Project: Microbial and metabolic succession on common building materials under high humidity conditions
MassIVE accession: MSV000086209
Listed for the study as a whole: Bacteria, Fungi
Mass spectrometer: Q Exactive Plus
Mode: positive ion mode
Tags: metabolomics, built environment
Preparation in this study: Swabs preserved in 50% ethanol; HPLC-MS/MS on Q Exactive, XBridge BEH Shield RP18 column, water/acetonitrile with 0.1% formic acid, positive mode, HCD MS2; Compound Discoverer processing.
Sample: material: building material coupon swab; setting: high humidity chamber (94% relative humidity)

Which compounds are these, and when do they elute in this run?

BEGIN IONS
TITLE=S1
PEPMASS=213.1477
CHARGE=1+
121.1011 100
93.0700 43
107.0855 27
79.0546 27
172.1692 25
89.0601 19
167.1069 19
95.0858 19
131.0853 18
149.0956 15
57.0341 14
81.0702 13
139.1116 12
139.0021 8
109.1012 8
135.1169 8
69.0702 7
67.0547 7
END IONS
Composition C12H21O3+; not identified further. tR 9.0 min.
Peaks:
- m/z 57.0341 C3H5O+
- m/z 67.0547 C5H7+
- m/z 69.0702 C5H9+
- m/z 79.0546 C6H7+
- m/z 81.0702 C6H9+
- m/z 93.0700 C7H9+
- m/z 95.0858 C7H11+
- m/z 107.0855 C8H11+
- m/z 109.1012 C8H13+
- m/z 121.1011 C9H13+ (loss of C3H8O3)
- m/z 131.0853 C10H11+ (loss of C2H10O3)
- m/z 135.1169 C10H15+ (loss of C2H6O3)
- m/z 139.1116 C9H15O+ (loss of C3H6O2)
- m/z 149.0956 C10H13O+ (loss of C2H8O2)
- m/z 167.1069 C10H15O2+ (loss of C2H6O)

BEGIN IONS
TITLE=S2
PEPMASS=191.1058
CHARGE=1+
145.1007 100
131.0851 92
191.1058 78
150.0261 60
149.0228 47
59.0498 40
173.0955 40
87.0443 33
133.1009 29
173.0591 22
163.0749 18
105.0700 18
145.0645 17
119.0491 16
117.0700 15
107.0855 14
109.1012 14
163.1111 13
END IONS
Composition C12H15O2+; not identified further. tR 8.2 min.
Peaks:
- m/z 59.0498 C3H7O+
- m/z 87.0443 C4H7O2+
- m/z 105.0700 C8H9+ (loss of C4H6O2)
- m/z 107.0855 C8H11+ (loss of C4H4O2)
- m/z 109.1012 C8H13+ (loss of C4H2O2)
- m/z 117.0700 C9H9+ (loss of C3H6O2)
- m/z 119.0491 C8H7O+ (loss of C4H8O)
- m/z 131.0851 C10H11+ (loss of C2H4O2)
- m/z 133.1009 C10H13+ (loss of C2H2O2)
- m/z 145.0645 C10H9O+ (loss of C2H6O)
- m/z 145.1007 C11H13+ (loss of CH2O2)
- m/z 163.0749 C10H11O2+ (loss of C2H4)
- m/z 163.1111 C11H15O+ (loss of CO)
- m/z 173.0955 C12H13O+ (loss of H2O)
- m/z 191.1058 C12H15O2+ (precursor)

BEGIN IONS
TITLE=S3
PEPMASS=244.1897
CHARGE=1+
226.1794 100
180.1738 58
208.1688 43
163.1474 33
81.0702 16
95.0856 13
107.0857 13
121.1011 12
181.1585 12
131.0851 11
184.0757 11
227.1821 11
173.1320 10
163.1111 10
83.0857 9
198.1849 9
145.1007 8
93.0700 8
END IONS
Likely formula C13H25NO3 ([M+H]+, ion C13H26NO3+). Class: Fatty Acyls. tR 8.4 min.
Ranked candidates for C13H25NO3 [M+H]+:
- 13-amino-13-oxotridecanoic acid, NC(=O)CCCCCCCCCCCC(=O)O (in silico): 21%
- something else: 79%
Peaks:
- m/z 81.0702 C6H9+
- m/z 83.0857 C6H11+
- m/z 93.0700 C7H9+
- m/z 95.0856 C7H11+
- m/z 107.0857 C8H11+
- m/z 121.1011 C9H13+
- m/z 131.0851 C10H11+
- m/z 145.1007 C11H13+ (loss of C2H13NO3)
- m/z 163.1111 C11H15O+ (loss of C2H11NO2)
- m/z 163.1474 C12H19+ (loss of CH7NO3)
- m/z 173.1320 C13H17+ (loss of H9NO3)
- m/z 180.1738 C12H22N+ (loss of CH2O2 + H2O)
- m/z 181.1585 C12H21O+ (loss of CH5NO2)
- m/z 198.1849 C12H24NO+ (loss of CH2O2)
- m/z 208.1688 C13H22NO+ (loss of 2 H2O)
- m/z 226.1794 C13H24NO2+ (loss of H2O)

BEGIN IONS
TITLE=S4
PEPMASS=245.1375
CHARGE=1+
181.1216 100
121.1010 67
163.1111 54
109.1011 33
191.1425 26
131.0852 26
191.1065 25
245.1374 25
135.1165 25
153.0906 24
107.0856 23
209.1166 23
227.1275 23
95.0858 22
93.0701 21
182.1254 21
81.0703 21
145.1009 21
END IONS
Likely formula C12H20O5 ([M+H]+, ion C12H21O5+). tR 8.0 min.
Peaks:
- m/z 81.0703 C6H9+
- m/z 93.0701 C7H9+
- m/z 95.0858 C7H11+
- m/z 107.0856 C8H11+
- m/z 109.1011 C8H13+
- m/z 121.1010 C9H13+
- m/z 131.0852 C10H11+
- m/z 135.1165 C10H15+
- m/z 145.1009 C11H13+
- m/z 153.0906 C9H13O2+ (loss of C3H8O3)
- m/z 163.1111 C11H15O+ (loss of CH6O4)
- m/z 181.1216 C11H17O2+ (loss of CH2O2 + H2O)
- m/z 191.1065 C12H15O2+ (loss of 3 H2O)
- m/z 209.1166 C12H17O3+ (loss of 2 H2O)
- m/z 227.1275 C12H19O4+ (loss of H2O)
- m/z 245.1374 C12H21O5+ (precursor)

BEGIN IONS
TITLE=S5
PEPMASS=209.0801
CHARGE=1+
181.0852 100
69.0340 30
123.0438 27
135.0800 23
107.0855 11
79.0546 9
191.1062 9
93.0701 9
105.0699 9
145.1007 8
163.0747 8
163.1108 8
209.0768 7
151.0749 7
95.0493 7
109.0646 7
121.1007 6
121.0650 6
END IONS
Composition C11H13O4+; not identified further. tR 8.1 min.
Peaks:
- m/z 69.0340 C4H5O+
- m/z 79.0546 C6H7+
- m/z 93.0701 C7H9+
- m/z 95.0493 C6H7O+
- m/z 105.0699 C8H9+
- m/z 107.0855 C8H11+
- m/z 109.0646 C7H9O+
- m/z 121.0650 C8H9O+ (loss of C3H4O3)
- m/z 121.1007 C9H13+ (loss of C2O4)
- m/z 123.0438 C7H7O2+ (loss of C4H6O2)
- m/z 135.0800 C9H11O+ (loss of C2H2O3)
- m/z 151.0749 C9H11O2+ (loss of C2H2O2)
- m/z 163.0747 C10H11O2+ (loss of CH2O2)
- m/z 181.0852 C10H13O3+ (loss of CO)

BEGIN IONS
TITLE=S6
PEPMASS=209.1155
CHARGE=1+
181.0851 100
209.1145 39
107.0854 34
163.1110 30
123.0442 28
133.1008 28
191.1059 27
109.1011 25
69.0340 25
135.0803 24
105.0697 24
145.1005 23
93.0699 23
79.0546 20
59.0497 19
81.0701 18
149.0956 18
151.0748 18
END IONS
Composition C12H17O3+; not identified further. tR 8.2 min.
Peaks:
- m/z 59.0497 C3H7O+
- m/z 69.0340 C4H5O+
- m/z 79.0546 C6H7+
- m/z 81.0701 C6H9+
- m/z 93.0699 C7H9+
- m/z 105.0697 C8H9+
- m/z 107.0854 C8H11+
- m/z 109.1011 C8H13+
- m/z 123.0442 C7H7O2+ (loss of C5H10O)
- m/z 133.1008 C10H13+ (loss of C2H4O3)
- m/z 135.0803 C9H11O+ (loss of C3H6O2)
- m/z 145.1005 C11H13+ (loss of CH2O2 + H2O)
- m/z 149.0956 C10H13O+ (loss of C2H4O2)
- m/z 151.0748 C9H11O2+ (loss of C3H6O)
- m/z 163.1110 C11H15O+ (loss of CH2O2)
- m/z 181.0851 C10H13O3+ (loss of C2H4)
- m/z 191.1059 C12H15O2+ (loss of H2O)
- m/z 209.1145 C12H17O3+ (precursor)

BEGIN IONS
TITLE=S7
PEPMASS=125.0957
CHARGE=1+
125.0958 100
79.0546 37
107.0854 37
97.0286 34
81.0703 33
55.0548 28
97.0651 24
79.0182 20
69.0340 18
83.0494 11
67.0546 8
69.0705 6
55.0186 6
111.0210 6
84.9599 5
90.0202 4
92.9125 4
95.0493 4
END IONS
Composition C8H13O+; not identified further. tR 8.0 min.
Ranked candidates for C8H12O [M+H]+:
- 2,3-Dimethyl-2-cyclohexen-1-one, CC1=C(C)C(=O)CCC1: 7%
- 5-methylbicyclo[3.2.0]heptan-2-one, CC12CCC(=O)C1CC2: 6%
- 5-methylcyclohept-2-en-1-one, CC1CC=CC(=O)CC1: 5%
- 3,5-Dimethyl-2-cyclohexen-1-one, CC1=CC(=O)CC(C)C1: 3%
- something else: 79%
Peaks:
- m/z 55.0186 C3H3O+ (loss of C5H10)
- m/z 55.0548 C4H7+ (loss of C4H6O)
- m/z 67.0546 C5H7+ (loss of C3H6O)
- m/z 69.0340 C4H5O+ (loss of C4H8)
- m/z 69.0705 C5H9+ (loss of C3H4O)
- m/z 79.0546 C6H7+ (loss of C2H6O)
- m/z 81.0703 C6H9+ (loss of C2H4O)
- m/z 83.0494 C5H7O+ (loss of C3H6)
- m/z 95.0493 C6H7O+ (loss of C2H6)
- m/z 97.0651 C6H9O+ (loss of C2H4)
- m/z 107.0854 C8H11+ (loss of H2O)
- m/z 125.0958 C8H13O+ (precursor)

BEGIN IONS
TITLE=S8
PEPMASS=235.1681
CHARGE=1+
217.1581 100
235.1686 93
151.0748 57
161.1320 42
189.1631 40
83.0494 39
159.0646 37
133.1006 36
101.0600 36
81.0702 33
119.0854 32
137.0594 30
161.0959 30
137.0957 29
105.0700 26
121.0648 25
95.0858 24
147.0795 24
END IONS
Composition C15H23O2+; not identified further. tR 8.9 min.
Peaks:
- m/z 81.0702 C6H9+
- m/z 83.0494 C5H7O+
- m/z 95.0858 C7H11+
- m/z 101.0600 C5H9O2+
- m/z 105.0700 C8H9+
- m/z 119.0854 C9H11+
- m/z 121.0648 C8H9O+
- m/z 133.1006 C10H13+
- m/z 137.0594 C8H9O2+ (loss of C7H14)
- m/z 137.0957 C9H13O+ (loss of C6H10O)
- m/z 147.0795 C10H11O+ (loss of C5H12O)
- m/z 151.0748 C9H11O2+ (loss of C6H12)
- m/z 161.0959 C11H13O+ (loss of C4H10O)
- m/z 161.1320 C12H17+ (loss of C3H6O2)
- m/z 189.1631 C14H21+ (loss of CH2O2)
- m/z 217.1581 C15H21O+ (loss of H2O)
- m/z 235.1686 C15H23O2+ (precursor)

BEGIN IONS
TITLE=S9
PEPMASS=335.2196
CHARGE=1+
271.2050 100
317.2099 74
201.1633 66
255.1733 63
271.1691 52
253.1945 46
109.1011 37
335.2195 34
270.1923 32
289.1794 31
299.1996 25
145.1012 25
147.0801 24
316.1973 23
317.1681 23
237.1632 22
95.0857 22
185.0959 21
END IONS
Composition C20H31O4+; not identified further. tR 8.8 min.
Peaks:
- m/z 95.0857 C7H11+
- m/z 109.1011 C8H13+
- m/z 145.1012 C11H13+
- m/z 147.0801 C10H11O+
- m/z 201.1633 C15H21+
- m/z 237.1632 C18H21+ (loss of C2H10O4)
- m/z 253.1945 C19H25+ (loss of CH6O4)
- m/z 255.1733 C18H23O+ (loss of C2H8O3)
- m/z 271.1691 C18H23O2+ (loss of C2H8O2)
- m/z 271.2050 C19H27O+ (loss of CH2O2 + H2O)
- m/z 289.1794 C18H25O3+ (loss of C2H6O)
- m/z 299.1996 C20H27O2+ (loss of 2 H2O)
- m/z 317.2099 C20H29O3+ (loss of H2O)
- m/z 335.2195 C20H31O4+ (precursor)

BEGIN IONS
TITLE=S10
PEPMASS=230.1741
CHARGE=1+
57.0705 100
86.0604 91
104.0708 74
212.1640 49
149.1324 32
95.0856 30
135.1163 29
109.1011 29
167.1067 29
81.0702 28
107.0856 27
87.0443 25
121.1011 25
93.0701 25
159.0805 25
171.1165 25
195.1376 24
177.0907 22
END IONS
Composition C12H24NO3+; not identified further. tR 8.3 min.
Peaks:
- m/z 57.0705 C4H9+
- m/z 81.0702 C6H9+
- m/z 87.0443 C4H7O2+
- m/z 93.0701 C7H9+
- m/z 95.0856 C7H11+
- m/z 107.0856 C8H11+
- m/z 109.1011 C8H13+
- m/z 121.1011 C9H13+
- m/z 135.1163 C10H15+ (loss of C2H9NO3)
- m/z 149.1324 C11H17+ (loss of CH7NO3)
- m/z 167.1067 C10H15O2+ (loss of C2H9NO)
- m/z 195.1376 C12H19O2+ (loss of H2O + NH3)
- m/z 212.1640 C12H22NO2+ (loss of H2O)

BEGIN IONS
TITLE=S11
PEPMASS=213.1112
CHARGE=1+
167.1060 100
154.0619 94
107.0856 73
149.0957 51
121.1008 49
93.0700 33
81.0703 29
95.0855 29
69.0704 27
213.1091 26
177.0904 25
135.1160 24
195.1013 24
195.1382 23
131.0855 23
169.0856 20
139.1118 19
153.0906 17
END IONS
Likely formula C11H16O4 ([M+H]+, ion C11H17O4+). tR 8.1 min.
Peaks:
- m/z 69.0704 C5H9+
- m/z 81.0703 C6H9+
- m/z 93.0700 C7H9+
- m/z 95.0855 C7H11+
- m/z 107.0856 C8H11+
- m/z 121.1008 C9H13+ (loss of C2H4O4)
- m/z 131.0855 C10H11+ (loss of CH6O4)
- m/z 135.1160 C10H15+ (loss of CH2O4)
- m/z 139.1118 C9H15O+ (loss of C2H2O3)
- m/z 149.0957 C10H13O+ (loss of CH2O2 + H2O)
- m/z 153.0906 C9H13O2+ (loss of C2H4O2)
- m/z 154.0619 C8H10O3+•
- m/z 167.1060 C10H15O2+ (loss of CH2O2)
- m/z 169.0856 C9H13O3+ (loss of C2H4O)
- m/z 177.0904 C11H13O2+ (loss of 2 H2O)
- m/z 195.1013 C11H15O3+ (loss of H2O)

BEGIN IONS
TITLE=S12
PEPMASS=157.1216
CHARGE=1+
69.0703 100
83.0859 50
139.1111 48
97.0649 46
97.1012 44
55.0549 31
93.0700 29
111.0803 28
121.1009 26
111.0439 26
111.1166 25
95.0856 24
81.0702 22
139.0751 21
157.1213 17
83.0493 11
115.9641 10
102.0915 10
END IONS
Likely formula C9H16O2 ([M+H]+, ion C9H17O2+). tR 7.9 min.
Ranked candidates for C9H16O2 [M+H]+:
- Delta-nonalactone, CCCCC1CCCC(=O)O1: 5%
- 5-butan-2-yl-3-methyloxolan-2-one, CCC(C)C1CC(C)C(=O)O1: 4%
- 3-methyl-6-propyloxan-2-one, CCCC1CCC(C)C(=O)O1: 4%
- 7-ethyl-3-methyloxepan-2-one, CCC1CCCC(C)C(=O)O1: 4%
- something else: 83%
Peaks:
- m/z 55.0549 C4H7+
- m/z 69.0703 C5H9+ (loss of C4H8O2)
- m/z 81.0702 C6H9+ (loss of C3H8O2)
- m/z 83.0493 C5H7O+ (loss of C4H10O)
- m/z 83.0859 C6H11+ (loss of C3H6O2)
- m/z 93.0700 C7H9+ (loss of C2H8O2)
- m/z 95.0856 C7H11+ (loss of C2H6O2)
- m/z 97.0649 C6H9O+ (loss of C3H8O)
- m/z 97.1012 C7H13+ (loss of C2H4O2)
- m/z 111.0803 C7H11O+ (loss of C2H6O)
- m/z 111.1166 C8H15+ (loss of CH2O2)
- m/z 121.1009 C9H13+ (loss of 2 H2O)
- m/z 139.1111 C9H15O+ (loss of H2O)
- m/z 157.1213 C9H17O2+ (precursor)

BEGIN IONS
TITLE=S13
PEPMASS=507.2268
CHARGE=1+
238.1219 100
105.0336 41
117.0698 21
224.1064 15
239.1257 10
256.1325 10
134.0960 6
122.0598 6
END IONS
Level 2: Asperphenamate | C32H30N2O4 | [M+H]+ | O=C(NC(COC(=O)C(Cc1ccccc1)NC(=O)c1ccccc1)Cc1ccccc1)c1ccccc1. Class: Organic acids and derivatives / Carboxylic acids and derivatives. tR 9.4 min.
Peaks:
- m/z 105.0336 C7H5O+ benzoyl
- m/z 117.0698 C9H9+
- m/z 122.0598 C7H8NO+
- m/z 134.0960 C9H12N+
- m/z 224.1064 C15H14NO+
- m/z 238.1219 C16H16NO+
- m/z 256.1325 C16H18NO2+

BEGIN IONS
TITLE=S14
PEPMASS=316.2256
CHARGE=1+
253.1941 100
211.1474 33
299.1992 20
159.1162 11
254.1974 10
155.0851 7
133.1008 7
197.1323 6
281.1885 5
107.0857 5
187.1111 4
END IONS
Composition C20H30NO2+; not identified further. tR 9.3 min.
Peaks:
- m/z 107.0857 C8H11+
- m/z 133.1008 C10H13+
- m/z 155.0851 C12H11+
- m/z 159.1162 C12H15+
- m/z 187.1111 C13H15O+
- m/z 197.1323 C15H17+
- m/z 211.1474 C16H19+
- m/z 253.1941 C19H25+ (loss of CH5NO2)
- m/z 281.1885 C20H25O+ (loss of H2O + NH3)
- m/z 299.1992 C20H27O2+ (loss of NH3)

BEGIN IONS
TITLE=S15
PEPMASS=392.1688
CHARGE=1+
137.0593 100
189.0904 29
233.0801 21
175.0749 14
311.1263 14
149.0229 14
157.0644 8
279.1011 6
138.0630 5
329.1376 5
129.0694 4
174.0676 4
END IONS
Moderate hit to Nortrachelogenin, c1(OC)cc(CC2(O)C(=O)OCC2Cc2ccc(O)c(OC)c2)ccc1O; C20H22O7 as [M+NH4]+. The formula is firmer than the structure. tR 8.3 min.
Peaks:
- m/z 129.0694 C10H9+
- m/z 137.0593 C8H9O2+
- m/z 157.0644 C11H9O+
- m/z 175.0749 C11H11O2+
- m/z 189.0904 C12H13O2+
- m/z 233.0801 C13H13O4+
- m/z 279.1011 C18H15O3+
- m/z 311.1263 C19H19O4+ (loss of CH7NO3)
- m/z 329.1376 C19H21O5+ (loss of CH5NO2)

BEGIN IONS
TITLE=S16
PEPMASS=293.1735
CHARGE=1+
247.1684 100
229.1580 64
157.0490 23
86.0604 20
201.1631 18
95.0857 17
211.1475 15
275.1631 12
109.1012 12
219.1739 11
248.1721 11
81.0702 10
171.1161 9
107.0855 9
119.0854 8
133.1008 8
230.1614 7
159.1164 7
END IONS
Likely formula C17H24O4 ([M+H]+, ion C17H25O4+). tR 8.2 min.
Ranked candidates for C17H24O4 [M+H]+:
- Aquilarabietic acid K, CC1(C(=O)O)CCCC2(C)C3CCC(=O)CC3C(=O)CC12: 40%
- CC1(C(=O)O)CCCC2(C)C1CCC13OC1C(=O)CCC23: 6%
- CC1(C(=O)O)CCCC2(C)C1CCC1=CC(=O)CCC12O: 5%
- something else: 49%
Peaks:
- m/z 81.0702 C6H9+
- m/z 95.0857 C7H11+
- m/z 107.0855 C8H11+
- m/z 109.1012 C8H13+
- m/z 119.0854 C9H11+
- m/z 133.1008 C10H13+
- m/z 157.0490 C7H9O4+
- m/z 159.1164 C12H15+
- m/z 171.1161 C13H15+
- m/z 201.1631 C15H21+ (loss of C2H4O4)
- m/z 211.1475 C16H19+ (loss of CH6O4)
- m/z 219.1739 C15H23O+ (loss of C2H2O3)
- m/z 229.1580 C16H21O+ (loss of CH2O2 + H2O)
- m/z 247.1684 C16H23O2+ (loss of CH2O2)
- m/z 275.1631 C17H23O3+ (loss of H2O)

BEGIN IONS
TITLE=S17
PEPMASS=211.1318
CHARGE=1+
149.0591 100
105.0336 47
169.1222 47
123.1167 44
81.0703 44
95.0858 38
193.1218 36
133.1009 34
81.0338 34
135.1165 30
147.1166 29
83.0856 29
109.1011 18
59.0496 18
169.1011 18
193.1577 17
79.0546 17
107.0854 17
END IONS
Composition C12H19O3+; not identified further. tR 8.7 min.
Peaks:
- m/z 59.0496 C3H7O+
- m/z 79.0546 C6H7+
- m/z 81.0338 C5H5O+
- m/z 81.0703 C6H9+
- m/z 83.0856 C6H11+
- m/z 95.0858 C7H11+
- m/z 105.0336 C7H5O+
- m/z 107.0854 C8H11+
- m/z 109.1011 C8H13+
- m/z 123.1167 C9H15+ (loss of C3H4O3)
- m/z 133.1009 C10H13+ (loss of C2H6O3)
- m/z 135.1165 C10H15+ (loss of C2H4O3)
- m/z 147.1166 C11H15+ (loss of CH2O2 + H2O)
- m/z 149.0591 C9H9O2+ (loss of C3H10O)
- m/z 169.1222 C10H17O2+ (loss of C2H2O)
- m/z 193.1218 C12H17O2+ (loss of H2O)

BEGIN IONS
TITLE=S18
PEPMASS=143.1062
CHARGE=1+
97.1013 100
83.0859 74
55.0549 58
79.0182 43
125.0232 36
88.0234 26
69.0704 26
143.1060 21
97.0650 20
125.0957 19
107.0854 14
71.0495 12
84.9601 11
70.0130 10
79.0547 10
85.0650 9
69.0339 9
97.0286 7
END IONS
Likely formula C8H14O2 ([M+H]+, ion C8H15O2+). tR 8.1 min.
Peaks:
- m/z 55.0549 C4H7+ (loss of C4H8O2)
- m/z 69.0339 C4H5O+ (loss of C4H10O)
- m/z 69.0704 C5H9+ (loss of C3H6O2)
- m/z 71.0495 C4H7O+ (loss of C4H8O)
- m/z 79.0547 C6H7+ (loss of C2H8O2)
- m/z 83.0859 C6H11+ (loss of C2H4O2)
- m/z 85.0650 C5H9O+ (loss of C3H6O)
- m/z 97.0650 C6H9O+ (loss of C2H6O)
- m/z 97.1013 C7H13+ (loss of CH2O2)
- m/z 107.0854 C8H11+ (loss of 2 H2O)
- m/z 125.0957 C8H13O+ (loss of H2O)
- m/z 143.1060 C8H15O2+ (precursor)

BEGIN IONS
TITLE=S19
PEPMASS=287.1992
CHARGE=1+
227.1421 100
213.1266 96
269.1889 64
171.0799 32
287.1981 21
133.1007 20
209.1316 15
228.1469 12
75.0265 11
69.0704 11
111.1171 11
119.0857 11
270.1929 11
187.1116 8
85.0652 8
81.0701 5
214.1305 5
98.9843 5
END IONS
Composition C19H27O2+; not identified further. tR 9.7 min.
Peaks:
- m/z 69.0704 C5H9+
- m/z 81.0701 C6H9+
- m/z 85.0652 C5H9O+
- m/z 111.1171 C8H15+
- m/z 119.0857 C9H11+
- m/z 133.1007 C10H13+
- m/z 171.0799 C12H11O+
- m/z 187.1116 C13H15O+
- m/z 209.1316 C16H17+ (loss of C3H10O2)
- m/z 213.1266 C15H17O+ (loss of C4H10O)
- m/z 227.1421 C16H19O+ (loss of C3H8O)
- m/z 269.1889 C19H25O+ (loss of H2O)
- m/z 287.1981 C19H27O2+ (precursor)

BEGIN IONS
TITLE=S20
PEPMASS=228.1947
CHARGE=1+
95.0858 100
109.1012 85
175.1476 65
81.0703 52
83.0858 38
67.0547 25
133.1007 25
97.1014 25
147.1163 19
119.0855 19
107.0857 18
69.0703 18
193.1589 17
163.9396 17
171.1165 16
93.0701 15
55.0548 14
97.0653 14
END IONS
Composition C13H26NO2+; not identified further. Class: Fatty Acyls. tR 8.6 min.
Peaks:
- m/z 55.0548 C4H7+
- m/z 67.0547 C5H7+
- m/z 69.0703 C5H9+
- m/z 81.0703 C6H9+
- m/z 83.0858 C6H11+
- m/z 93.0701 C7H9+
- m/z 95.0858 C7H11+
- m/z 97.0653 C6H9O+
- m/z 97.1014 C7H13+
- m/z 107.0857 C8H11+
- m/z 109.1012 C8H13+
- m/z 119.0855 C9H11+
- m/z 133.1007 C10H13+ (loss of C3H13NO2)
- m/z 147.1163 C11H15+ (loss of C2H11NO2)
- m/z 175.1476 C13H19+ (loss of 2 H2O + NH3)
- m/z 193.1589 C13H21O+ (loss of H2O + NH3)

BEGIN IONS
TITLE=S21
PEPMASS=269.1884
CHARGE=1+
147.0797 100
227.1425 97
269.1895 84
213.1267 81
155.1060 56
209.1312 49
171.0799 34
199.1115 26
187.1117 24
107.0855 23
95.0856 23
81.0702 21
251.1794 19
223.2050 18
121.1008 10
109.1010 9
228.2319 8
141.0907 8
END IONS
Composition C19H25O+; not identified further. tR 9.6 min.
Peaks:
- m/z 81.0702 C6H9+
- m/z 95.0856 C7H11+
- m/z 107.0855 C8H11+
- m/z 109.1010 C8H13+
- m/z 121.1008 C9H13+
- m/z 147.0797 C10H11O+
- m/z 171.0799 C12H11O+ (loss of C7H14)
- m/z 187.1117 C13H15O+ (loss of C6H10)
- m/z 199.1115 C14H15O+ (loss of C5H10)
- m/z 213.1267 C15H17O+ (loss of C4H8)
- m/z 227.1425 C16H19O+ (loss of C3H6)
- m/z 251.1794 C19H23+ (loss of H2O)
- m/z 269.1895 C19H25O+ (precursor)

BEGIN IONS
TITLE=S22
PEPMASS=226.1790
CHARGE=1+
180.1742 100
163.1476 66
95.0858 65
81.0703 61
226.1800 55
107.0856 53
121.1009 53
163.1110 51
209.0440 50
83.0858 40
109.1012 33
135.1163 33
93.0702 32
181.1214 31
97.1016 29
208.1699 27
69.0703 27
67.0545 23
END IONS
Composition C13H24NO2+; not identified further. tR 8.4 min.
Peaks:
- m/z 67.0545 C5H7+
- m/z 69.0703 C5H9+
- m/z 81.0703 C6H9+
- m/z 83.0858 C6H11+
- m/z 93.0702 C7H9+
- m/z 95.0858 C7H11+
- m/z 97.1016 C7H13+
- m/z 107.0856 C8H11+
- m/z 109.1012 C8H13+
- m/z 121.1009 C9H13+
- m/z 135.1163 C10H15+ (loss of C3H9NO2)
- m/z 163.1110 C11H15O+ (loss of C2H9NO)
- m/z 163.1476 C12H19+ (loss of CH5NO2)
- m/z 180.1742 C12H22N+ (loss of CH2O2)
- m/z 181.1214 C11H17O2+ (loss of C2H7N)
- m/z 208.1699 C13H22NO+ (loss of H2O)
- m/z 226.1800 C13H24NO2+ (precursor)

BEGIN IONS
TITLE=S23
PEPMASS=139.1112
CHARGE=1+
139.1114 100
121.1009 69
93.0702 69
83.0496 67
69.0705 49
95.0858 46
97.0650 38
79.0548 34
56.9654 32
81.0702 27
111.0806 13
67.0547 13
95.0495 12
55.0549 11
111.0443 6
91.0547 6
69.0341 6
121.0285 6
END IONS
Composition C9H15O+; not identified further. tR 8.0 min.
Peaks:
- m/z 55.0549 C4H7+ (loss of C5H8O)
- m/z 67.0547 C5H7+ (loss of C4H8O)
- m/z 69.0341 C4H5O+ (loss of C5H10)
- m/z 69.0705 C5H9+ (loss of C4H6O)
- m/z 79.0548 C6H7+ (loss of C3H8O)
- m/z 81.0702 C6H9+ (loss of C3H6O)
- m/z 83.0496 C5H7O+ (loss of C4H8)
- m/z 91.0547 C7H7+ (loss of C2H8O)
- m/z 93.0702 C7H9+ (loss of C2H6O)
- m/z 95.0495 C6H7O+ (loss of C3H8)
- m/z 95.0858 C7H11+ (loss of C2H4O)
- m/z 97.0650 C6H9O+ (loss of C3H6)
- m/z 111.0806 C7H11O+ (loss of C2H4)
- m/z 121.1009 C9H13+ (loss of H2O)
- m/z 139.1114 C9H15O+ (precursor)

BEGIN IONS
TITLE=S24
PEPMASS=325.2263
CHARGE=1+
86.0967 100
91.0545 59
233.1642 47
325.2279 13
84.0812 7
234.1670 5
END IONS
Denatonium, C21H29N2O, [M]+, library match (level 2). SMILES CC[N+](CC)(CC(=O)Nc1c(C)cccc1C)Cc1ccccc1. Class: Organic acids and derivatives / Carboxylic acids and derivatives. tR 7.7 min.
Peaks:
- m/z 84.0812 C5H10N+
- m/z 86.0967 C5H12N+
- m/z 91.0545 C7H7+ benzyl/tropylium
- m/z 233.1642 C14H21N2O+ (loss of C7H8)
- m/z 325.2279 C21H29N2O+ (precursor)

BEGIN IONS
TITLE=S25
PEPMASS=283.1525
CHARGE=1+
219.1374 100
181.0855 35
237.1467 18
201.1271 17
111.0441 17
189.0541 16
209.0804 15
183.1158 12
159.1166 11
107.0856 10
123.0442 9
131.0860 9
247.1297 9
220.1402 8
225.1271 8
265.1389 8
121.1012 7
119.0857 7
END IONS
Likely formula C15H22O5 ([M+H]+, ion C15H23O5+). tR 8.2 min.
Peaks:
- m/z 107.0856 C8H11+
- m/z 111.0441 C6H7O2+
- m/z 119.0857 C9H11+
- m/z 121.1012 C9H13+
- m/z 123.0442 C7H7O2+
- m/z 131.0860 C10H11+
- m/z 159.1166 C12H15+
- m/z 181.0855 C10H13O3+
- m/z 183.1158 C14H15+
- m/z 201.1271 C14H17O+ (loss of CH6O4)
- m/z 209.0804 C11H13O4+ (loss of C4H10O)
- m/z 219.1374 C14H19O2+ (loss of CH2O2 + H2O)

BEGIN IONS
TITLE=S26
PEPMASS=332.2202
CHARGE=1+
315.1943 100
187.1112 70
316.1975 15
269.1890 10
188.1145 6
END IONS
Composition C20H30NO3+; not identified further. tR 9.6 min.
Peaks:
- m/z 187.1112 C13H15O+
- m/z 269.1890 C19H25O+ (loss of CH5NO2)
- m/z 315.1943 C20H27O3+ (loss of NH3)
